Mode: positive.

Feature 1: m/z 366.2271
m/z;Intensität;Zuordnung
81.0705;17;C6H9+
95.0861;17;C7H11+
107.0860;16;C8H11+
143.0860;16;C11H11+
157.1007;20;C12H13+
159.1168;21;C12H15+
173.0964;18;C12H13O+
185.1328;16;C14H17+
229.1212;23;
257.1539;47;C17H21O2+
271.1699;19;C18H23O2+
275.1645;27;C17H23O3+
285.1851;62;C19H25O2+
289.1439;16;C17H21O4+
289.1801;31;C18H25O3+
303.1596;24;C18H23O4+
303.1960;38;C19H27O3+
313.1798;43;C20H25O3+
331.1537;31;
331.1905;100;C20H27O4+
349.1636;48;
349.2013;80;C20H29O5+
Annotation: Likely formula C20H28O5 ([M+NH4]+, ion C20H32NO5+). Confidence 0.97. tR 8.6 min.

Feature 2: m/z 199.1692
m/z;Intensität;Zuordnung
81.0706;100;C6H9+
83.0861;44;C6H11+
93.0705;77;C7H9+
95.0862;48;C7H11+
106.0658;41;
106.9923;51;
107.0862;89;C8H11+
121.1015;66;C9H13+
123.1169;57;C9H15+
125.0029;48;
125.0968;31;C8H13O+
135.1166;48;C10H15+
139.0756;53;
143.0860;63;
155.0861;33;
157.1019;57;
158.0031;60;
158.1545;81;
163.1489;45;C12H19+
171.1174;78;
181.1010;33;
199.1695;92;precursor
Annotation: Ion formula C12H23O2+; adduct and structure open. Confidence 1.00. tR 8.7 min.
Structure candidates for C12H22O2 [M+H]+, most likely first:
7-Hexyloxepan-2-one, CCCCCCC1CCCCC(=O)O1: 6%
5-Dodecanolide, CCCCCCCC1CCCC(=O)O1: 4%
other: 90%

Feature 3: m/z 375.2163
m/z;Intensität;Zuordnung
95.0859;29;C7H11+
107.0860;31;C8H11+
109.1017;23;C8H13+
119.0860;24;C9H11+
121.1016;23;C9H13+
133.1014;25;C10H13+
143.0858;25;C11H11+
145.1008;40;
157.1017;33;C12H13+
159.1169;22;C12H15+
169.1009;22;C13H13+
171.1169;22;C13H15+
183.1167;24;C14H15+
185.1329;22;C14H17+
187.1124;22;C13H15O+
211.1483;27;C16H19+
283.1695;23;C19H23O2+
311.2003;39;
339.1948;33;
357.1686;35;
357.2068;92;C22H29O4+
375.2173;100;precursor
Annotation: Ion formula C22H31O5+; adduct and structure open. Confidence 1.00. tR 8.7 min.

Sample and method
Source given for the study: environmental samples
Instrument: Q Exactive
Preparation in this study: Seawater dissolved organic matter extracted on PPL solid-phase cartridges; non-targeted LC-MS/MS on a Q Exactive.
Extract: PPL solid-phase extraction
Setting: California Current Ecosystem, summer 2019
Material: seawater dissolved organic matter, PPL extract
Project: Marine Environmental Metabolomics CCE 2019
